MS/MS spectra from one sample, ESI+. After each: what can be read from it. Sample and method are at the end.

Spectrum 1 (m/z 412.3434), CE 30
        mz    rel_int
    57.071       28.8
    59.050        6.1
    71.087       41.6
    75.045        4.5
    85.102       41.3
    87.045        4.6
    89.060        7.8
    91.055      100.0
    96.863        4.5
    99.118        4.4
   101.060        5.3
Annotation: Composition C24H46NO4+; not identified further.
Peaks: m/z 57.071 C4H9+; m/z 59.050 C3H7O+; m/z 71.087 C5H11+; m/z 75.045 C3H7O2+; m/z 85.102 C6H13+; m/z 87.045 C4H7O2+; m/z 91.055 C7H7+; m/z 99.118 C7H15+; m/z 101.060 C5H9O2+

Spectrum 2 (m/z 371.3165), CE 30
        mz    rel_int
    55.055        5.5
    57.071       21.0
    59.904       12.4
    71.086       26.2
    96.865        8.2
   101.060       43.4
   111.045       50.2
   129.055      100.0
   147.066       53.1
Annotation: Tentative: Di(2-ethylhexyl) adipate (C22H42O4, [M+H]+), O=C(CCCCC(=O)OCC(CC)CCCC)OCC(CC)CCCC, or a close isomer.
Peaks: m/z 55.055 C4H7+; m/z 57.071 C4H9+; m/z 71.086 C5H11+; m/z 101.060 C5H9O2+; m/z 111.045 C6H7O2+; m/z 129.055 C6H9O3+; m/z 147.066 C6H11O4+

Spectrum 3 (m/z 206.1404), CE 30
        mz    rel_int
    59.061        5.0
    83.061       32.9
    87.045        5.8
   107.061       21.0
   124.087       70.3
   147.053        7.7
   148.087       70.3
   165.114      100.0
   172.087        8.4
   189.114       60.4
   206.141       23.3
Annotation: Composition C10H16N5+; not identified further.
Peaks: m/z 59.061 C2H7N2+ (C8H9N3 lost); m/z 83.061 C4H7N2+ (C6H9N3 lost); m/z 107.061 C6H7N2+ (C4H9N3 lost); m/z 124.087 C6H10N3+ (C4H6N2 lost); m/z 148.087 C8H10N3+ (C2H6N2 lost); m/z 165.114 C8H13N4+ (C2H3N lost); m/z 189.114 C10H13N4+ (NH3 lost); m/z 206.141 C10H16N5+ precursor

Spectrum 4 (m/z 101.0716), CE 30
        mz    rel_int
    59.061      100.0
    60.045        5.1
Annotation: C4H9N2O+; most likely C4H8N2O as [M+H]+. No structure assigned. Class: Carboxylic acids and derivatives.
Peaks: m/z 59.061 C2H7N2+ (C2H2O lost); m/z 60.045 C2H6NO+ (C2H3N lost)

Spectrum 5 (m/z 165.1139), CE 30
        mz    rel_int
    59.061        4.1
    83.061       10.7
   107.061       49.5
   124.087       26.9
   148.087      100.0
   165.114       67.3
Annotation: Composition C8H13N4+; not identified further.
Peaks: m/z 59.061 C2H7N2+ (C6H6N2 lost); m/z 83.061 C4H7N2+ (C4H6N2 lost); m/z 107.061 C6H7N2+ (C2H6N2 lost); m/z 124.087 C6H10N3+ (C2H3N lost); m/z 148.087 C8H10N3+ (NH3 lost); m/z 165.114 C8H13N4+ precursor

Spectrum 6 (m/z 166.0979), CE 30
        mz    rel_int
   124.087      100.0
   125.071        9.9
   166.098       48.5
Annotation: C8H12N3O+; most likely C8H11N3O as [M+H]+. No structure assigned.
Peaks: m/z 124.087 C6H10N3+ (C2H2O lost); m/z 125.071 C6H9N2O+ (C2H3N lost); m/z 166.098 C8H12N3O+ precursor
Ranked candidates for C8H11N3O [M+H]+: N-(4,6-dimethylpyrimidin-2-yl)acetamide, CC(=O)Nc1nc(C)cc(C)n1: 0.15; other: 0.85

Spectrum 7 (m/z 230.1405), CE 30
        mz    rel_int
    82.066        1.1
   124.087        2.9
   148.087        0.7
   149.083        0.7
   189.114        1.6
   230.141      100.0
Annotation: Composition C12H16N5+; not identified further.
Peaks: m/z 82.066 C5H8N+ (C7H8N4 lost); m/z 124.087 C6H10N3+ (C6H6N2 lost); m/z 148.087 C8H10N3+ (C4H6N2 lost); m/z 149.083 C7H9N4+ (C5H7N lost); m/z 189.114 C10H13N4+ (C2H3N lost); m/z 230.141 C12H16N5+ precursor

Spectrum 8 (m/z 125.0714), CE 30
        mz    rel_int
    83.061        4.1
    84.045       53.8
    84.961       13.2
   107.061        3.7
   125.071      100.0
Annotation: Composition C6H9N2O+; not identified further.
Peaks: m/z 83.061 C4H7N2+ (C2H2O lost); m/z 84.045 C4H6NO+ (C2H3N lost); m/z 107.061 C6H7N2+ (H2O lost); m/z 125.071 C6H9N2O+ precursor
